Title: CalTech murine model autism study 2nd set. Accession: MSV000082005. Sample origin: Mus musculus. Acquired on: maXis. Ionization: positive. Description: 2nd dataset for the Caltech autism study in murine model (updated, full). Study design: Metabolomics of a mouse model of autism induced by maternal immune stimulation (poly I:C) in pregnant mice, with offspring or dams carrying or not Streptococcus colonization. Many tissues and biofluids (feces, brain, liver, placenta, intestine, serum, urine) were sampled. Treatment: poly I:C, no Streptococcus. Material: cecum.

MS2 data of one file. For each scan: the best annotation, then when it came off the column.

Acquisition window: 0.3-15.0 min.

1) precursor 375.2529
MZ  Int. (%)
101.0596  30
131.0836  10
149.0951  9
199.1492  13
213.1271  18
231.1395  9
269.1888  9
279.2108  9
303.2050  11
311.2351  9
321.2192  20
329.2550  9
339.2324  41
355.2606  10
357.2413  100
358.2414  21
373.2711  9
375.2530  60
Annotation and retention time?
The ion is C23H35O4+. (p = 1.00). Retention time: 3.9 min.
Possible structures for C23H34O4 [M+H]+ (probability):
- Calcitroate, C=C1C(=CC=C2CCCC3(C)C2CCC3C(C)CC(=O)O)CC(O)CC1O (0.10)
- CC12CCC(O)CC1CCC1(O)C2CCC2(C)C(C3=CC(=O)OC3)CCC21 (0.05)
- CC(CC(=O)O)C1CCC2C3C(=O)CC4CC(=O)CCC4(C)C3CCC12C (0.03)
- not listed (0.82)
Peak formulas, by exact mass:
- 101.0596 C5H9O2+
- 213.1271 C15H17O+
- 279.2108 C21H27+ (loss of C2H8O4)
- 339.2324 C23H31O2+ (loss of 2 H2O)
- 357.2413 C23H33O3+ (loss of H2O)
- 375.2530 C23H35O4+ precursor

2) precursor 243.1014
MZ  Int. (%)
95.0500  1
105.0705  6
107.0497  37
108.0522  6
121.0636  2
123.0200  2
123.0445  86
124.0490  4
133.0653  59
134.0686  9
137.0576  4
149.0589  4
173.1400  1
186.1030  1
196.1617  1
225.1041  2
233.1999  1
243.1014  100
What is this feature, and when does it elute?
Neutral formula C15H14O3 ([M+H]+); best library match Equol, SMILES Oc1ccc(C2COc3cc(O)ccc3C2)cc1. Retention time: 4.0 min.
Peak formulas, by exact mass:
- 95.0500 C6H7O+
- 105.0705 C8H9+
- 107.0497 C7H7O+ hydroxybenzyl
- 123.0445 C7H7O2+
- 133.0653 C9H9O+
- 149.0589 C9H9O2+ (loss of C6H6O)
- 243.1014 C15H15O3+ precursor

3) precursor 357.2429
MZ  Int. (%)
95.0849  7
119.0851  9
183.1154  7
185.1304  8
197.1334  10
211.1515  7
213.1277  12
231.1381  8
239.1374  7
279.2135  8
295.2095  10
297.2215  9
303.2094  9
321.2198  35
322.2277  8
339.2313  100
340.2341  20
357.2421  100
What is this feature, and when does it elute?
The ion is C23H33O3+. (p = 0.98). Retention time: 4.3 min.
Peak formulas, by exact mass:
- 95.0849 C7H11+
- 119.0851 C9H11+
- 197.1334 C15H17+
- 213.1277 C15H17O+
- 231.1381 C15H19O2+
- 297.2215 C21H29O+ (loss of C2H4O2)
- 339.2313 C23H31O2+ (loss of H2O)
- 357.2421 C23H33O3+ precursor

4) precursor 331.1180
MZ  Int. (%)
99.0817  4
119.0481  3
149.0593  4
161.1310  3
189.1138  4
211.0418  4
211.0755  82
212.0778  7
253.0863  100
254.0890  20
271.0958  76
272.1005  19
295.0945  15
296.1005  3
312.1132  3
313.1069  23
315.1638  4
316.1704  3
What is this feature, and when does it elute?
The ion is C18H19O6+. Another ion of the same compound would help confirm this. (p = 0.94). Retention time: 3.7 min.
Peak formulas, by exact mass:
- 149.0593 C9H9O2+
- 211.0755 C14H11O2+
- 253.0863 C16H13O3+ (loss of C2H6O3)
- 271.0958 C16H15O4+ (loss of C2H4O2)
- 313.1069 C18H17O5+ (loss of H2O)

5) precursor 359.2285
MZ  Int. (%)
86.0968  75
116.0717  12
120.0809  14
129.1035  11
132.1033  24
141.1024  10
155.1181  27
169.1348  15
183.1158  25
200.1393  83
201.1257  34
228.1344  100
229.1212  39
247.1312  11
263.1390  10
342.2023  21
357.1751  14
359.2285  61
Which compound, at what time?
Likely formula C16H30N4O5 ([M+H]+, ion C16H31N4O5+). (p = 0.96). Retention time: 2.3 min.
Peak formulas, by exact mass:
- 86.0968 C5H12N+
- 120.0809 C8H10N+
- 141.1024 C7H13N2O+
- 155.1181 C8H15N2O+
- 200.1393 C9H18N3O2+
- 228.1344 C10H18N3O3+
- 229.1212 C13H15N3O+•
- 247.1312 C13H17N3O2+•
- 263.1390 C14H19N2O3+ (loss of C2H12N2O2)
- 342.2023 C16H28N3O5+ (loss of NH3)
- 359.2285 C16H31N4O5+ precursor

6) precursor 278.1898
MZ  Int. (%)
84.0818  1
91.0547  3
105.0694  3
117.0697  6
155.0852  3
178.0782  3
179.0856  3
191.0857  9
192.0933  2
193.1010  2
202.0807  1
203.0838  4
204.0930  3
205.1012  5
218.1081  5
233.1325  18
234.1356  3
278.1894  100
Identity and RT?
The ion is C20H24N+. (p = 1.00). Retention time: 4.4 min.
Peak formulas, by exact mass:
- 91.0547 C7H7+
- 105.0694 C8H9+
- 117.0697 C9H9+
- 155.0852 C12H11+
- 178.0782 C14H10+•
- 179.0856 C14H11+ (loss of C6H13N)
- 191.0857 C15H11+ (loss of C5H13N)
- 193.1010 C15H13+ (loss of C5H11N)
- 204.0930 C16H12+•
- 205.1012 C16H13+ (loss of C4H11N)
- 218.1081 C17H14+•
- 233.1325 C18H17+ (loss of C2H7N)
- 278.1894 C20H24N+ precursor

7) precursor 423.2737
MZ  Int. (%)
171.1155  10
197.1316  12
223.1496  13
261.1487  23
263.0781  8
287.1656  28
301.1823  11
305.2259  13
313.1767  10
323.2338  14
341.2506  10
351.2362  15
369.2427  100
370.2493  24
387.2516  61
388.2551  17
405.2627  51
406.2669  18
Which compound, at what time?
Likely formula C24H38O6 ([M+H]+, ion C24H39O6+). Class: Steroids and steroid derivatives. (p = 0.94). Retention time: 3.8 min.
Possible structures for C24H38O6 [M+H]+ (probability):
- CC(CCC(=O)O)C1CCC2C3C(O)CC4CC(O)CCC4(C)C3C(=O)C(O)C12C (0.26)
- CC(CCC(=O)O)C1CCC2C3C(O)CC4CC(O)CCC4(C)C3CC(=O)OC12C (0.05)
- not listed (0.69)
Peak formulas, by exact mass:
- 197.1316 C15H17+
- 261.1487 C16H21O3+
- 305.2259 C23H29+
- 369.2427 C24H33O3+ (loss of 3 H2O)
- 370.2493 C24H34O3+•
- 387.2516 C24H35O4+ (loss of 2 H2O)
- 405.2627 C24H37O5+ (loss of H2O)

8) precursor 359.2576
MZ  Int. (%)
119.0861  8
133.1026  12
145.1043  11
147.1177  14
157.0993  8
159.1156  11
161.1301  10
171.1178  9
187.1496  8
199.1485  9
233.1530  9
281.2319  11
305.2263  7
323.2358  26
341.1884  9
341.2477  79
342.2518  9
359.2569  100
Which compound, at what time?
The ion is C23H35O3+. (p = 1.00). Retention time: 4.2 min.
Peak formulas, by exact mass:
- 119.0861 C9H11+
- 147.1177 C11H15+
- 171.1178 C13H15+
- 199.1485 C15H19+
- 233.1530 C15H21O2+
- 305.2263 C23H29+ (loss of 3 H2O)
- 323.2358 C23H31O+ (loss of 2 H2O)
- 341.2477 C23H33O2+ (loss of H2O)
- 359.2569 C23H35O3+ precursor

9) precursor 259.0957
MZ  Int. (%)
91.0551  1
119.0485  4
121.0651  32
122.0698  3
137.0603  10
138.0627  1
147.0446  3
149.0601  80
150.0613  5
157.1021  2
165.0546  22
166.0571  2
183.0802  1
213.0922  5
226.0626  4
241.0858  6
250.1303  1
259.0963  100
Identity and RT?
[M+H]+ of C15H14O4: O-Desmethylangolensin, CC(C(=O)c1ccc(O)cc1O)c1ccc(O)cc1. Class: Stilbenes. (p = 0.97). Retention time: 4.4 min.
Possible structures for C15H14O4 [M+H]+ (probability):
- O-Desmethylangolensin, CC(C(=O)c1ccc(O)cc1O)c1ccc(O)cc1 (0.97)
- not listed (0.03)
Peak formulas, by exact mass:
- 119.0485 C8H7O+
- 121.0651 C8H9O+
- 137.0603 C8H9O2+
- 149.0601 C9H9O2+
- 165.0546 C9H9O3+ (loss of C6H6O)
- 241.0858 C15H13O3+ (loss of H2O)
- 259.0963 C15H15O4+ precursor

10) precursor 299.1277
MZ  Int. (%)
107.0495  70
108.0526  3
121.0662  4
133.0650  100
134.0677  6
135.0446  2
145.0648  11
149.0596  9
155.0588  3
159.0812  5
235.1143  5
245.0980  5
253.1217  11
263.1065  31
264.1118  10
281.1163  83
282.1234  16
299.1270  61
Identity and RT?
Neutral formula C18H18O4 ([M+H]+); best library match Enterolactone, SMILES O=C1OCC(Cc2cccc(O)c2)C1Cc1cccc(O)c1. Retention time: 4.1 min.
Peak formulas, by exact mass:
- 107.0495 C7H7O+
- 133.0650 C9H9O+
- 135.0446 C8H7O2+
- 145.0648 C10H9O+
- 149.0596 C9H9O2+
- 159.0812 C11H11O+
- 263.1065 C18H15O2+ (loss of 2 H2O)
- 281.1163 C18H17O3+ (loss of H2O)
- 299.1270 C18H19O4+ precursor

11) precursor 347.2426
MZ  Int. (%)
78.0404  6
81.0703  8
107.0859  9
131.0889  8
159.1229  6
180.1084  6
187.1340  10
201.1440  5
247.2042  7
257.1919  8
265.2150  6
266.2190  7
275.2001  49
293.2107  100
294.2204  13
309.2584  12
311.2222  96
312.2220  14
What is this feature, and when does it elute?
Likely formula C18H34O6 ([M+H]+, ion C18H35O6+). (p = 0.95). Retention time: 4.3 min.
Possible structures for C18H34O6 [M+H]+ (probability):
- Phloionic acid, O=C(O)CCCCCCCC(O)C(O)CCCCCCCC(=O)O (0.46)
- 13-(2,3-dihydroxycyclopentyl)-6,7-dihydroxytridecanoic acid, O=C(O)CCCCC(O)C(O)CCCCCCC1CCC(O)C1O (0.03)
- not listed (0.51)
Peak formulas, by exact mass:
- 81.0703 C6H9+
- 107.0859 C8H11+
- 275.2001 C18H27O2+ (loss of H8O4)
- 293.2107 C18H29O3+ (loss of 3 H2O)
- 311.2222 C18H31O4+ (loss of 2 H2O)

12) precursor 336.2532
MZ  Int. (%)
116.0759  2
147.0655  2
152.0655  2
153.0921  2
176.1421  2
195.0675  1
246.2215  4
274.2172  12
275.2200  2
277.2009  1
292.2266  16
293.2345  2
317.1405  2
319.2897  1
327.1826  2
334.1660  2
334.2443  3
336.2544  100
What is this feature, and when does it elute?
The ion is C20H34NO3+. (p = 0.96). Retention time: 3.6 min.
Peak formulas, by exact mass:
- 246.2215 C17H28N+ (loss of C3H6O3)
- 274.2172 C18H28NO+ (loss of C2H6O2)
- 292.2266 C18H30NO2+ (loss of C2H4O)
- 293.2345 C18H31NO2+•
- 336.2544 C20H34NO3+ precursor

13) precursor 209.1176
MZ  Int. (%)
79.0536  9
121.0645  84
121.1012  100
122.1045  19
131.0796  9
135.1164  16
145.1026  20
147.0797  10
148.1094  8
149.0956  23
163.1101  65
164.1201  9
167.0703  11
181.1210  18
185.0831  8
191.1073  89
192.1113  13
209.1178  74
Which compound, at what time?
The ion is C12H17O3+. (p = 1.00). Retention time: 2.3 min.
Peak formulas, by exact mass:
- 79.0536 C6H7+
- 121.0645 C8H9O+ (loss of C4H8O2)
- 121.1012 C9H13+ (loss of C3H4O3)
- 135.1164 C10H15+ (loss of C2H2O3)
- 147.0797 C10H11O+ (loss of C2H6O2)
- 149.0956 C10H13O+ (loss of C2H4O2)
- 167.0703 C9H11O3+ (loss of C3H6)
- 191.1073 C12H15O2+ (loss of H2O)
- 209.1178 C12H17O3+ precursor

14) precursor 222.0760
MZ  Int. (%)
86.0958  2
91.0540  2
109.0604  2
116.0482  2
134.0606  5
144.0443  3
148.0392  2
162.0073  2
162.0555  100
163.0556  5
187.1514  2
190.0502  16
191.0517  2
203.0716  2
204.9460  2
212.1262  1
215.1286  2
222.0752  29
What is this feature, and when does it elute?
Likely formula C11H11NO4 ([M+H]+, ion C11H12NO4+). (p = 0.93). Retention time: 2.4 min.
Possible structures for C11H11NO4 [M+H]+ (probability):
- Methyl 5-hydroxyoxindole-3-acetate, COC(=O)CC1C(=O)Nc2ccc(O)cc21 (0.12)
- not listed (0.88)
Peak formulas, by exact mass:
- 134.0606 C8H8NO+ (loss of C3H4O3)
- 162.0555 C9H8NO2+ (loss of C2H4O2)
- 190.0502 C10H8NO3+ (loss of CH4O)
- 222.0752 C11H12NO4+ precursor

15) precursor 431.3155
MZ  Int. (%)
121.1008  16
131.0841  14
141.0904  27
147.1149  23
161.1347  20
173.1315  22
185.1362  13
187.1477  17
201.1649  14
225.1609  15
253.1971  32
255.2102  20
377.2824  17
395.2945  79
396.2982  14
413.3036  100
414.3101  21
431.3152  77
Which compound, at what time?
The ion is C27H43O4+. (p = 1.00). Retention time: 4.2 min.
Peak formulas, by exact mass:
- 121.1008 C9H13+
- 141.0904 C8H13O2+
- 173.1315 C13H17+
- 187.1477 C14H19+
- 255.2102 C19H27+
- 395.2945 C27H39O2+ (loss of 2 H2O)
- 413.3036 C27H41O3+ (loss of H2O)
- 431.3152 C27H43O4+ precursor

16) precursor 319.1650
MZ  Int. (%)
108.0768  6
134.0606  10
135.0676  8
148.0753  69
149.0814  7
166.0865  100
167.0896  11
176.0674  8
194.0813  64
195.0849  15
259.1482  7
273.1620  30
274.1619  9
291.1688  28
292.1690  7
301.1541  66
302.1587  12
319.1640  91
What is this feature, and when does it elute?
Likely formula C17H22N2O4 ([M+H]+, ion C17H23N2O4+). (p = 0.95). Retention time: 3.2 min.
Peak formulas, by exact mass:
- 134.0606 C8H8NO+
- 148.0753 C9H10NO+
- 166.0865 C9H12NO2+
- 194.0813 C10H12NO3+
- 301.1541 C17H21N2O3+ (loss of H2O)
- 319.1640 C17H23N2O4+ precursor

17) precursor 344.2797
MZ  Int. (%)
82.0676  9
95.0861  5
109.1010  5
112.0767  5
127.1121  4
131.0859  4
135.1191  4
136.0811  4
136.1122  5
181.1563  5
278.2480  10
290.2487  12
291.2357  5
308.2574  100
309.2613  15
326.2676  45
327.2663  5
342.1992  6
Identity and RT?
The ion is C19H38NO4+. (p = 1.00). Retention time: 3.7 min.
Peak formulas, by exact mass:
- 95.0861 C7H11+
- 109.1010 C8H13+
- 112.0767 C6H10NO+
- 127.1121 C8H15O+
- 136.1122 C9H14N+
- 278.2480 C18H32NO+ (loss of CH6O3)
- 290.2487 C19H32NO+ (loss of 3 H2O)
- 308.2574 C19H34NO2+ (loss of 2 H2O)

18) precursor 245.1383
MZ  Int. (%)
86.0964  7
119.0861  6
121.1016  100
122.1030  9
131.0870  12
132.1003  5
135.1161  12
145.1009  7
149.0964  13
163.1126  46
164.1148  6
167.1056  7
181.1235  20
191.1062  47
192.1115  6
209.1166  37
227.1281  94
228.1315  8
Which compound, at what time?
Likely formula C12H20O5 ([M+H]+, ion C12H21O5+). (p = 0.98). Retention time: 2.3 min.
Peak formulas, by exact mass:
- 119.0861 C9H11+
- 121.1016 C9H13+
- 135.1161 C10H15+
- 145.1009 C11H13+
- 149.0964 C10H13O+ (loss of C2H8O4)
- 163.1126 C11H15O+ (loss of CH6O4)
- 191.1062 C12H15O2+ (loss of 3 H2O)
- 209.1166 C12H17O3+ (loss of 2 H2O)
- 227.1281 C12H19O4+ (loss of H2O)

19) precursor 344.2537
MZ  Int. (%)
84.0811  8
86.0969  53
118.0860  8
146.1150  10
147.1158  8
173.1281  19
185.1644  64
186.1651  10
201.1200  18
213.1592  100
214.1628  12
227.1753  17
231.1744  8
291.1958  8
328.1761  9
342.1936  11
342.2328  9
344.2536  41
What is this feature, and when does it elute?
Likely formula C17H33N3O4 ([M+H]+, ion C17H34N3O4+). (p = 0.93). Retention time: 2.6 min.
Peak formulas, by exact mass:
- 84.0811 C5H10N+
- 86.0969 C5H12N+
- 118.0860 C5H12NO2+
- 173.1281 C8H17N2O2+
- 185.1644 C10H21N2O+
- 213.1592 C11H21N2O2+
- 227.1753 C12H23N2O2+
- 231.1744 C16H23O+
- 344.2536 C17H34N3O4+ precursor

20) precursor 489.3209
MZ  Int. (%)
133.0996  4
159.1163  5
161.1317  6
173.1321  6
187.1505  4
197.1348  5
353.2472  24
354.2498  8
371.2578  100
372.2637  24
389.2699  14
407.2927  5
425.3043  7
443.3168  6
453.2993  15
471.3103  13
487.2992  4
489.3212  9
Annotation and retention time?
The ion is C29H45O6+. (p = 0.98). Retention time: 4.2 min.
Peak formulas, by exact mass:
- 159.1163 C12H15+
- 161.1317 C12H17+
- 173.1321 C13H17+
- 353.2472 C24H33O2+
- 371.2578 C24H35O3+
- 389.2699 C24H37O4+
- 425.3043 C28H41O3+ (loss of CH2O2 + H2O)
- 443.3168 C28H43O4+ (loss of CH2O2)
- 453.2993 C29H41O4+ (loss of 2 H2O)
- 471.3103 C29H43O5+ (loss of H2O)
- 489.3212 C29H45O6+ precursor

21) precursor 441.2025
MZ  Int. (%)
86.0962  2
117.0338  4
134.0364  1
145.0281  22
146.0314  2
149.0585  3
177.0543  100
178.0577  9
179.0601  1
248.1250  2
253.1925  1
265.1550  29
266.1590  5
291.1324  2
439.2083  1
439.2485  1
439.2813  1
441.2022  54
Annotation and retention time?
Diferuloyl putrescine, C24H28N2O6, [M+H]+, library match (level 2). SMILES COc1cc(C=CC(=O)NCCCCNC(=O)C=Cc2ccc(O)c(OC)c2)ccc1O. Retention time: 3.6 min.
Peak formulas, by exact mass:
- 117.0338 C8H5O+
- 145.0281 C9H5O2+
- 177.0543 C10H9O3+ feruloyl acylium
- 265.1550 C14H21N2O3+
- 441.2022 C24H29N2O6+ precursor

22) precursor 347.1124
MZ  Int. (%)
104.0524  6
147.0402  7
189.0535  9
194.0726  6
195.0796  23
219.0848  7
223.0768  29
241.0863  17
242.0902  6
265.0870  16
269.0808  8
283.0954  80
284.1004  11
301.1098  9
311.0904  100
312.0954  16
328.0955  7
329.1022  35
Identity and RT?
Likely formula C18H18O7 ([M+H]+, ion C18H19O7+). (p = 0.97). Retention time: 2.8 min.
Peak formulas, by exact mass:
- 195.0796 C14H11O+
- 241.0863 C15H13O3+
- 269.0808 C16H13O4+ (loss of C2H6O3)
- 283.0954 C17H15O4+ (loss of CH2O2 + H2O)
- 311.0904 C18H15O5+ (loss of 2 H2O)
- 329.1022 C18H17O6+ (loss of H2O)

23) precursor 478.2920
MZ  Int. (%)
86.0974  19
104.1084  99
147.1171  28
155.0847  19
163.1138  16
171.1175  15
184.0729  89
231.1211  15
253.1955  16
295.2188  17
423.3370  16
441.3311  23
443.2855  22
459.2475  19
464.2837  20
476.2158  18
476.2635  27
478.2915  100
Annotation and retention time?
Fragments are those of a lysophosphatidylcholine. Mass fits LPC 15:2, C23H44NO7P, as [M+H]+. Retention time: 4.2 min.
Peak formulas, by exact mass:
- 86.0974 C5H12N+
- 147.1171 C11H15+
- 155.0847 C12H11+
- 171.1175 C13H15+
- 184.0729 C5H15NO4P+
- 253.1955 C19H25+
- 478.2915 C23H45NO7P+ precursor

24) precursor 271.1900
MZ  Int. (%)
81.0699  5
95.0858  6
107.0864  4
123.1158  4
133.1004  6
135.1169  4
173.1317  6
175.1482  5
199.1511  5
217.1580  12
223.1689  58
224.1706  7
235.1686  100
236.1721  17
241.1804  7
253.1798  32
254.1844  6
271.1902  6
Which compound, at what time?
Likely formula C15H26O4 ([M+H]+, ion C15H27O4+). (p = 0.82). Retention time: 2.3 min.
Peak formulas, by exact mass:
- 81.0699 C6H9+
- 95.0858 C7H11+
- 107.0864 C8H11+
- 133.1004 C10H13+
- 173.1317 C13H17+ (loss of C2H10O4)
- 175.1482 C13H19+ (loss of C2H8O4)
- 217.1580 C15H21O+ (loss of 3 H2O)
- 223.1689 C14H23O2+ (loss of CH4O2)
- 235.1686 C15H23O2+ (loss of 2 H2O)
- 241.1804 C14H25O3+ (loss of CH2O)
- 253.1798 C15H25O3+ (loss of H2O)
- 271.1902 C15H27O4+ precursor

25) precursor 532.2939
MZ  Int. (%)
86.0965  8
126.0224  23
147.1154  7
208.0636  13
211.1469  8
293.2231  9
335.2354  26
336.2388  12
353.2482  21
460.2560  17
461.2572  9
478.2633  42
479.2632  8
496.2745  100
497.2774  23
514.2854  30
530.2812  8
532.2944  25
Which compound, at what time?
Likely formula C26H45NO8S ([M+H]+, ion C26H46NO8S+). (p = 0.93). Retention time: 3.1 min.
Peak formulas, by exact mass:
- 86.0965 C5H12N+
- 126.0224 C2H8NO3S+
- 208.0636 C7H14NO4S+
- 353.2482 C24H33O2+
- 461.2572 C23H41O7S+ (loss of C3H5NO)
- 478.2633 C26H40NO5S+ (loss of 3 H2O)
- 496.2745 C26H42NO6S+ (loss of 2 H2O)
- 532.2944 C26H46NO8S+ precursor

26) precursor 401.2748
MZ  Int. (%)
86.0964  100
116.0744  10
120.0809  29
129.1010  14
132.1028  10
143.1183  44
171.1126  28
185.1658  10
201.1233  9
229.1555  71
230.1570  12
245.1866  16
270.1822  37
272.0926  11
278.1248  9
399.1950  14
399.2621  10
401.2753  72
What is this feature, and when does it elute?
Likely formula C19H36N4O5 ([M+H]+, ion C19H37N4O5+). (p = 0.91). Retention time: 2.6 min.
Peak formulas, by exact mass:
- 86.0964 C5H12N+
- 120.0809 C8H10N+
- 132.1028 C6H14NO2+
- 143.1183 C7H15N2O+
- 171.1126 C8H15N2O2+
- 201.1233 C9H17N2O3+
- 229.1555 C11H21N2O3+
- 245.1866 C12H25N2O3+
- 401.2753 C19H37N4O5+ precursor

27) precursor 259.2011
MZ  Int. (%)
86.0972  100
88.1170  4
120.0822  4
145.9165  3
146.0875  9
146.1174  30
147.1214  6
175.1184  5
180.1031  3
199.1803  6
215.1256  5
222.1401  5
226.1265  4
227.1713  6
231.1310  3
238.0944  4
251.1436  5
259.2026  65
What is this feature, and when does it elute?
Likely formula C13H26N2O3 ([M+H]+, ion C13H27N2O3+). Class: Carboxylic acids and derivatives. (p = 0.94). Retention time: 2.7 min.
Possible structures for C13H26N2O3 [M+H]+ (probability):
- Leu-leu-ome, COC(=O)C(CC(C)C)NC(=O)C(N)CC(C)C (0.18)
- CCC(C)C(NC(=O)C(N)CC(C)C)C(=O)OC (in silico) (0.11)
- not listed (0.71)
Peak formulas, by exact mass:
- 86.0972 C5H12N+
- 146.1174 C7H16NO2+
- 199.1803 C11H23N2O+ (loss of C2H4O2)
- 259.2026 C13H27N2O3+ precursor
